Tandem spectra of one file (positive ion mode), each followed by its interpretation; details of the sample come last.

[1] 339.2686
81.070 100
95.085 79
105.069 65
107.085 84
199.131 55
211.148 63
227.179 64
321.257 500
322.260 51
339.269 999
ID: Assigned ions: 321.257 C24H33+, 227.179 C17H23+, 107.085 C8H11+, 105.069 C8H9+, 95.085 C7H11+, 81.070 C6H9+. Best ion formula, uncertain: C24H35O+. Retention time: 303 s.

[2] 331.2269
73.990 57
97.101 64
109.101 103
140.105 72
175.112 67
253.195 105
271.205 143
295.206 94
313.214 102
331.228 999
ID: The ion is C21H31O3+. Retention time: 214 s.
Possible structures for C21H30O3 [M+H]+ (probability): 16,17-Epoxypregnenolone, CC(=O)C12OC1CC1C3CC=C4CC(O)CCC4(C)C3CCC12C 0.16; hydroxyprogesterone, CC(=O)C1(O)CCC2C3CCC4=CC(=O)CCC4(C)C3CCC21C 0.05; CC(=O)C1CCC2C3C(O)CC4=CC(=O)CCC4(C)C3CCC12C 0.04; CC12CCC(=O)CC1=CCC1C2CCC2(C)C(CC(=O)O)CCC12 0.03; something else 0.72

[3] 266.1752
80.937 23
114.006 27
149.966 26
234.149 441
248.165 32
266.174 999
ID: Fragment formulas: 248.165 C15H22NO2+, 234.149 C14H20NO2+. The ion is C15H24NO3+. Retention time: 203 s.

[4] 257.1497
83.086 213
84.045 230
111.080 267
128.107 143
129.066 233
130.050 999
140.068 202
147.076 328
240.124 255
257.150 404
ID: Ion C12H21N2O4+, likely [M+H]+ of C12H20N2O4; structure open. Likely class: Carboxylic acids and derivatives. Retention time: 161 s.
Possible structures for C12H20N2O4 [M+H]+ (probability): N(2)-[(2E)-3-methylhex-2-enoyl]-glutamine, CCCC(C)=CC(=O)NC(CCC(N)=O)C(=O)O 0.17; 5-amino-2-(hept-2-enoylamino)-5-oxopentanoic acid, CCCCC=CC(=O)NC(CCC(N)=O)C(=O)O (in silico) 0.06; something else 0.77

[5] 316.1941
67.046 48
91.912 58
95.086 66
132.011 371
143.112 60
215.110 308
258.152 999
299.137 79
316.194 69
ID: Fragment formulas: 258.152 C13H24NO2S+, 215.110 C11H19O2S+, 132.011 C4H6NO2S+. Ion C16H30NO3S+, likely [M+H]+ of C16H29NO3S; structure open. Likely class: Carboxylic acids and derivatives. Retention time: 267 s.

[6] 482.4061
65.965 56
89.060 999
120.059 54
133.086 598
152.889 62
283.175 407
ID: Ion C25H56NO7+, likely [M+NH4]+ of C25H52O7; structure open. Likely class: Organooxygen compounds. Retention time: 444 s.
Possible structures for C25H52O7 [M+NH4]+ (probability): CCCCCCCCCCCCCOCCOCCOCCOCCOCCOCCO 0.28; CCCCCCCCCCCC(C)OCCOCCOCCOCCOCCOCCO (in silico) 0.06; something else 0.66

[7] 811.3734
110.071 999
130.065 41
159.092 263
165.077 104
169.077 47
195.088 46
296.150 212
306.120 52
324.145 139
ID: The ion is C37H51N10O11+. Retention time: 189 s.

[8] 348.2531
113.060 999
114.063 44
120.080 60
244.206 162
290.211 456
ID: The ion is C21H34NO3+. Likely class: Carboxylic acids and derivatives. Retention time: 295 s.

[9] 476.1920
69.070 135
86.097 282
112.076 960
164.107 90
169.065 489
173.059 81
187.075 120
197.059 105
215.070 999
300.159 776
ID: Peaks explained: 300.159 C18H22NO3+, 215.070 C13H11O3+, 169.065 C12H9O+, 112.076 C6H10NO+. Best ion formula, uncertain: C24H30NO9+. Retention time: 239 s.

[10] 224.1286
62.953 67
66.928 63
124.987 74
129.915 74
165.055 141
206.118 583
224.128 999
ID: The ion is C12H18NO3+. Retention time: 130 s.

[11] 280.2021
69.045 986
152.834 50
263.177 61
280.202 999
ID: The ion is C15H26N3O2+. Retention time: 130 s.

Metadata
Species: Homo sapiens
MS platform: Q Exactive
Study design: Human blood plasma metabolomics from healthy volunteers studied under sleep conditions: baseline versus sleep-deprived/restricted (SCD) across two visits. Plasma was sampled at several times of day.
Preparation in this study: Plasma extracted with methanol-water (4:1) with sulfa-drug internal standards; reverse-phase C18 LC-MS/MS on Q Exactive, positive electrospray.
Sample metadata: extract: methanol-water (4:1); time: Visit1; sampling clock time: 5:20; method: C18 positive mode Q Exactive; material: blood plasma; clinical group: sleep deprivation
Study: ONR Primary - Human-Plasma
